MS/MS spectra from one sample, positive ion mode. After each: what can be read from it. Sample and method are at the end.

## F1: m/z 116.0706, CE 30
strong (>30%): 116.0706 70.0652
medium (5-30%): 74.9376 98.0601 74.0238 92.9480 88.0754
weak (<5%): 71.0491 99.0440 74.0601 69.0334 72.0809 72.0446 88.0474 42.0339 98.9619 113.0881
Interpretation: The ion is C5H10NO2+. May be an in-source fragment. Estimated probability 1.00. Elutes at 2.2 min.
Peaks:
70.0652: C4H8N+ loss of CH2O2
71.0491: C4H7O+ loss of CH3NO
74.0238: C2H4NO2+ loss of C3H6
88.0754: C4H10NO+ loss of CO
98.0601: C5H8NO+ loss of H2O
99.0440: C5H7O2+ loss of NH3
116.0706: C5H10NO2+ precursor

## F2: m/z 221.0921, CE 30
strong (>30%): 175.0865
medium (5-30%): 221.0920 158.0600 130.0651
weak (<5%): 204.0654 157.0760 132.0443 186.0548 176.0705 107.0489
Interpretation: Likely formula C11H12N2O3 ([M+H]+, ion C11H13N2O3+). Estimated probability 0.97. Elutes at 2.2 min.
Peaks:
130.0651: C9H8N+ loss of C2H5NO3
158.0600: C10H8NO+ loss of CH5NO2
175.0865: C10H11N2O+ loss of CH2O2
221.0920: C11H13N2O3+ precursor
Candidates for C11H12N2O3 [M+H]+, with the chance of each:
Oxindolylalanine, NC(CC1C(=O)Nc2ccccc21)C(=O)O 52%
O=C(O)C1CC2c3ccccc3NOC2N1 4%
2-(3-amino-2-oxo-3,4-dihydro-1H-quinolin-4-yl)acetic acid, NC1C(=O)Nc2ccccc2C1CC(=O)O 4%
O=C(O)C1CC2(O)c3ccccc3NC2N1 3%
other 37%

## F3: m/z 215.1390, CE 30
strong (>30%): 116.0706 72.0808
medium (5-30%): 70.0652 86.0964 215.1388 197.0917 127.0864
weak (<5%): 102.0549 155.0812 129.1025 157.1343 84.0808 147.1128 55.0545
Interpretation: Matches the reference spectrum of Valylproline. Formula C10H18N2O3, ion [M+H]+, structure C(=O)(C(N)C(C)C)N1CCCC1C(=O)O. Elutes at 2.2 min.
Peaks:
55.0545: C4H7+
70.0652: C4H8N+ pyrrolinium (proline/pyrrolidine immonium)
72.0808: C4H10N+ valine immonium
84.0808: C5H10N+
86.0964: C5H12N+
116.0706: C5H10NO2+ (piece *N1CCCC1C(=O)O)
127.0864: C6H11N2O+ loss of C4H8O2
129.1025: C6H13N2O+ loss of C4H6O2
147.1128: C6H15N2O2+ loss of C4H4O
215.1388: C10H19N2O3+ precursor

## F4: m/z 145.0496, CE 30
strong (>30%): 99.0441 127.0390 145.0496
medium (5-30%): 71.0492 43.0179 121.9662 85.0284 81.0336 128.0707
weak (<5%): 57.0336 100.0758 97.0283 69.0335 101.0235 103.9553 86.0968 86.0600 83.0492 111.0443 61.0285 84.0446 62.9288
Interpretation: The ion is C6H9O4+. Estimated probability 1.00. Elutes at 2.2 min.
Peaks:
43.0179: C2H3O+
57.0336: C3H5O+ loss of C3H4O3
71.0492: C4H7O+ loss of C2H2O3
81.0336: C5H5O+ loss of CH2O2 + H2O
85.0284: C4H5O2+ loss of C2H4O2
99.0441: C5H7O2+ loss of CH2O2
127.0390: C6H7O3+ loss of H2O
145.0496: C6H9O4+ precursor

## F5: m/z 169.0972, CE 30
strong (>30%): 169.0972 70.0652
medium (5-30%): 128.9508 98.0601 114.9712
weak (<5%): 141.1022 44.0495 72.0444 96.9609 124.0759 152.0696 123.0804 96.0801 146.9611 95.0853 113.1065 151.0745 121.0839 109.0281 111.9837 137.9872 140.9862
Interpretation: Likely formula C8H12N2O2 ([M+H]+, ion C8H13N2O2+). Estimated probability 0.98. Elutes at 2.2 min.
Peaks:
44.0495: C2H6N+
70.0652: C4H8N+ loss of C4H5NO2
72.0444: C3H6NO+ loss of C5H7NO
98.0601: C5H8NO+ loss of C3H5NO
141.1022: C7H13N2O+ loss of CO
169.0972: C8H13N2O2+ precursor
Candidates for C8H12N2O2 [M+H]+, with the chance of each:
Cyclo(-Ala-Pro), CC1N=C(O)C2CCCN2C1=O 50%
CC1C(=O)NC(=O)C2CCCN12 3%
other 47%

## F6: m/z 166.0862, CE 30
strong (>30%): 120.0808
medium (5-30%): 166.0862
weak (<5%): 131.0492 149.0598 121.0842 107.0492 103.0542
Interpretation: Phenylalanine, C9H11NO2, [M+H]+, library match (level 2). SMILES c1ccccc1CC(N)C(=O)O. Elutes at 2.2 min.
Peaks:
103.0542: C8H7+ loss of CH5NO2
107.0492: C7H7O+ loss of C2H5NO
120.0808: C8H10N+ loss of CH2O2
131.0492: C9H7O+ loss of H2O + NH3
149.0598: C9H9O2+ loss of NH3
166.0862: C9H12NO2+ precursor

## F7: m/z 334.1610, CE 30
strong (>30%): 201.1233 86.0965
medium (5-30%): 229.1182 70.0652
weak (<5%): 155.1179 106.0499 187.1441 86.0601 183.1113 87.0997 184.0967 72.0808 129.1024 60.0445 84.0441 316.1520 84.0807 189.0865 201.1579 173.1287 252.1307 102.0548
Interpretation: Likely formula C13H23N3O7 ([M+H]+, ion C13H24N3O7+). Estimated probability 0.98. Elutes at 2.2 min.
Peaks:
70.0652: C4H8N+
86.0965: C5H12N+
201.1233: C9H17N2O3+
229.1182: C10H17N2O4+

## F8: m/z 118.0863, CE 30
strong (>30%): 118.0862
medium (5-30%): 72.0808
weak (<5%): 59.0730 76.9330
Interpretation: The ion is C5H12NO2+. Estimated probability 0.99. Elutes at 2.2 min.
Peaks:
72.0808: C4H10N+ loss of CH2O2
118.0862: C5H12NO2+ precursor

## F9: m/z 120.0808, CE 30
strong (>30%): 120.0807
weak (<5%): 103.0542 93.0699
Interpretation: The ion is C8H10N+. May be an in-source fragment. Estimated probability 1.00. Elutes at 2.2 min.
Peaks:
93.0699: C7H9+ loss of HCN
103.0542: C8H7+ loss of NH3
120.0807: C8H10N+ precursor

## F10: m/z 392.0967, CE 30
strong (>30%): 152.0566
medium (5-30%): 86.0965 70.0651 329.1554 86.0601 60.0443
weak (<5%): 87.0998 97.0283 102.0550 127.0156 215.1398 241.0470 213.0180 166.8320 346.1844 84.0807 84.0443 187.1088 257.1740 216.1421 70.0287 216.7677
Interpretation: Likely formula C12H18N5O8P ([M+H]+, ion C12H19N5O8P+). Likely class: Purine nucleotides. Estimated probability 0.96. Elutes at 2.2 min.
Peaks:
60.0443: C2H6NO+
70.0651: C4H8N+
86.0601: C4H8NO+
86.0965: C5H12N+
152.0566: C5H6N5O+
Candidates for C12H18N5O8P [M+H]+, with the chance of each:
CCOP(=O)(O)OC1C(CO)OC(n2cnc3c(=O)[nH]c(N)nc32)C1O 45%
CCOP(=O)(O)OCC1OC(n2cnc3c(=O)[nH]c(N)nc32)C(O)C1O (in silico) 7%
other 48%

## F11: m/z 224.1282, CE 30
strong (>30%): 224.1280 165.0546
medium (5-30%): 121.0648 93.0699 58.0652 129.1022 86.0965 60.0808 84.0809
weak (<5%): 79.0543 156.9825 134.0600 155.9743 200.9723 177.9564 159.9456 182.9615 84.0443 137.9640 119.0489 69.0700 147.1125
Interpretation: The ion is C12H18NO3+. Estimated probability 1.00. Elutes at 2.2 min.
Peaks:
58.0652: C3H8N+
60.0808: C3H10N+
79.0543: C6H7+
84.0809: C5H10N+
86.0965: C5H12N+
93.0699: C7H9+
121.0648: C8H9O+
134.0600: C8H8NO+ loss of C4H10O2
165.0546: C9H9O3+ loss of C3H9N

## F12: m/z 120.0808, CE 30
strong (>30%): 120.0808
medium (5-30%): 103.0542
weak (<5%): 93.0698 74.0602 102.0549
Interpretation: The ion is C8H10N+. May be an in-source fragment. Estimated probability 1.00. Elutes at 2.2 min.
Peaks:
93.0698: C7H9+ loss of HCN
103.0542: C8H7+ loss of NH3
120.0808: C8H10N+ precursor

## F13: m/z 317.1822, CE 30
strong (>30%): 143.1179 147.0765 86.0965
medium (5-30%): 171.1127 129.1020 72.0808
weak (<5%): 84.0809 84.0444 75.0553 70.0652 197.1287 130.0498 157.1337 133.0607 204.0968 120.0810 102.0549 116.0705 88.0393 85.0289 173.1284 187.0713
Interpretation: Likely formula C13H24N4O5 ([M+H]+, ion C13H25N4O5+). Likely class: Polypeptides. Estimated probability 0.97. Elutes at 2.2 min.
Peaks:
70.0652: C4H8N+
72.0808: C4H10N+
75.0553: C2H7N2O+
84.0444: C4H6NO+
84.0809: C5H10N+
86.0965: C5H12N+
129.1020: C6H13N2O+
143.1179: C7H15N2O+
147.0765: C5H11N2O3+
171.1127: C8H15N2O2+

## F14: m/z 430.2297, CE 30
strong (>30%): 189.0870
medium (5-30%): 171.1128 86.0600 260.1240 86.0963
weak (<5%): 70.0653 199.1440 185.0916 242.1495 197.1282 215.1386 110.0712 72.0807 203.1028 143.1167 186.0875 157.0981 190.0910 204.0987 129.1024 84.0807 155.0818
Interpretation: Likely formula C18H31N5O7 ([M+H]+, ion C18H32N5O7+). Estimated probability 0.99. Elutes at 2.2 min.
Peaks:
70.0653: C4H8N+
86.0600: C4H8NO+
86.0963: C5H12N+
171.1128: C8H15N2O2+
189.0870: C7H13N2O4+
199.1440: C10H19N2O2+
260.1240: C10H18N3O5+

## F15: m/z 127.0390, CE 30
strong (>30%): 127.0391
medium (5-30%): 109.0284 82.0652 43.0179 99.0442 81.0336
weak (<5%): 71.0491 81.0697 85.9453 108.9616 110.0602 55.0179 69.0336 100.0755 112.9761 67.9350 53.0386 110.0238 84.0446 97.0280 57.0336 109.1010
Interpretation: The ion is C6H7O3+. Estimated probability 1.00. Elutes at 2.2 min.
Peaks:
43.0179: C2H3O+ loss of C4H4O2
53.0386: C4H5+ loss of C2H2O3
55.0179: C3H3O+ loss of C3H4O2
57.0336: C3H5O+ loss of C3H2O2
69.0336: C4H5O+ loss of C2H2O2
71.0491: C4H7O+ loss of C2O2
81.0336: C5H5O+ loss of CH2O2
97.0280: C5H5O2+ loss of CH2O
99.0442: C5H7O2+ loss of CO
109.0284: C6H5O2+ loss of H2O
127.0391: C6H7O3+ precursor

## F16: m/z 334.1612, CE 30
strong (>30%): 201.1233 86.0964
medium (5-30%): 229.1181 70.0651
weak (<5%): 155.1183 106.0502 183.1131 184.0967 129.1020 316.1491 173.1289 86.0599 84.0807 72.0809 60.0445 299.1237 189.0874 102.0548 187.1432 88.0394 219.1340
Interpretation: Likely formula C13H23N3O7 ([M+H]+, ion C13H24N3O7+). Estimated probability 0.98. Elutes at 2.2 min.
Peaks:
70.0651: C4H8N+
86.0964: C5H12N+
201.1233: C9H17N2O3+
229.1181: C10H17N2O4+

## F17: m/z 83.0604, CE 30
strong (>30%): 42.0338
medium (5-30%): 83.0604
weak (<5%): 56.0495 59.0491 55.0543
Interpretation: The ion is C4H7N2+. Estimated probability 0.99. Elutes at 2.2 min.
Peaks:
42.0338: C2H4N+ loss of C2H3N
83.0604: C4H7N2+ precursor

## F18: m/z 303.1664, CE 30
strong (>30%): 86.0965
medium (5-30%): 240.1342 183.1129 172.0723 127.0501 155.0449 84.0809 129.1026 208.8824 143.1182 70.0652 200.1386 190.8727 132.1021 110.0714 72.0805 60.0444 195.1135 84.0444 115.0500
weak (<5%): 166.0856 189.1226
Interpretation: Likely formula C12H22N4O5 ([M+H]+, ion C12H23N4O5+). Estimated probability 0.97. Elutes at 2.2 min.
Peaks:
60.0444: C2H6NO+
70.0652: C4H8N+
72.0805: C4H10N+
84.0444: C4H6NO+
84.0809: C5H10N+
86.0965: C5H12N+
110.0714: C5H8N3+
115.0500: C4H7N2O2+
127.0501: C5H7N2O2+
129.1026: C6H13N2O+
132.1021: C6H14NO2+
143.1182: C7H15N2O+
155.0449: C6H7N2O3+
166.0856: C9H12NO2+
172.0723: C6H10N3O3+
183.1129: C9H15N2O2+
189.1226: C8H17N2O3+
195.1135: C10H15N2O2+
200.1386: C9H18N3O2+
240.1342: C11H18N3O3+ loss of CH5NO2
Candidates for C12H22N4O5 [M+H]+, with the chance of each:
Gly-Asn-Ile, CCC(C)C(NC(=O)C(CC(N)=O)NC(=O)CN)C(=O)O 26%
Neuromedin B (1-3), CC(C)CC(NC(=O)C(CC(N)=O)NC(=O)CN)C(=O)O 3%
other 71%

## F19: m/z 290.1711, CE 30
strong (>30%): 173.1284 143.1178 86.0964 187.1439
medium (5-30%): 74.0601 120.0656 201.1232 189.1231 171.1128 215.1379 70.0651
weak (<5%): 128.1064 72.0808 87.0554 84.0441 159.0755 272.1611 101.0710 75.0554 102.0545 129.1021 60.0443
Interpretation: Likely formula C12H23N3O5 ([M+H]+, ion C12H24N3O5+). Likely class: Carboxylic acids and derivatives. Estimated probability 0.96. Elutes at 2.2 min.
Peaks:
70.0651: C4H8N+
72.0808: C4H10N+
74.0601: C3H8NO+
86.0964: C5H12N+
87.0554: C3H7N2O+
120.0656: C4H10NO3+
128.1064: C7H14NO+
143.1178: C7H15N2O+
171.1128: C8H15N2O2+
173.1284: C8H17N2O2+
187.1439: C9H19N2O2+
189.1231: C8H17N2O3+
201.1232: C9H17N2O3+ loss of C3H7NO2
Candidates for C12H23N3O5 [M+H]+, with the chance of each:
Leu-Ser-Ala, CC(C)CC(N)C(=O)NC(CO)C(=O)NC(C)C(=O)O 8%
Ser-Leu-Ala, CC(C)CC(NC(=O)C(N)CO)C(=O)NC(C)C(=O)O 7%
Gly-Leu-Thr, CC(C)CC(NC(=O)CN)C(=O)NC(C(=O)O)C(C)O 6%
other 79%

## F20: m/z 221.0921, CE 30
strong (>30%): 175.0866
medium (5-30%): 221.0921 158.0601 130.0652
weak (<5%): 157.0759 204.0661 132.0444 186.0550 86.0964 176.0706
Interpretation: Likely formula C11H12N2O3 ([M+H]+, ion C11H13N2O3+). Likely class: Indoles and derivatives. Estimated probability 0.97. Elutes at 2.2 min.
Peaks:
130.0652: C9H8N+ loss of C2H5NO3
158.0601: C10H8NO+ loss of CH5NO2
175.0866: C10H11N2O+ loss of CH2O2
221.0921: C11H13N2O3+ precursor
Candidates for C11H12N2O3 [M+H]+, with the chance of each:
Oxindolylalanine, NC(CC1C(=O)Nc2ccccc21)C(=O)O 52%
O=C(O)C1CC2c3ccccc3NOC2N1 4%
2-(3-amino-2-oxo-3,4-dihydro-1H-quinolin-4-yl)acetic acid, NC1C(=O)Nc2ccccc2C1CC(=O)O 4%
O=C(O)C1CC2(O)c3ccccc3NC2N1 3%
other 37%

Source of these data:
Organism or sample type: Lacticaseibacillus casei
Instrument: Thermo Orbitrap Exploris 120
Sample metadata: method: positive ion mode, reversed phase; medium: MRS; genotype: wild type; treatment: hydrogen peroxide oxidative stress; time: 2 hours; material: bacterial cells; dose: 1.5 mM
Data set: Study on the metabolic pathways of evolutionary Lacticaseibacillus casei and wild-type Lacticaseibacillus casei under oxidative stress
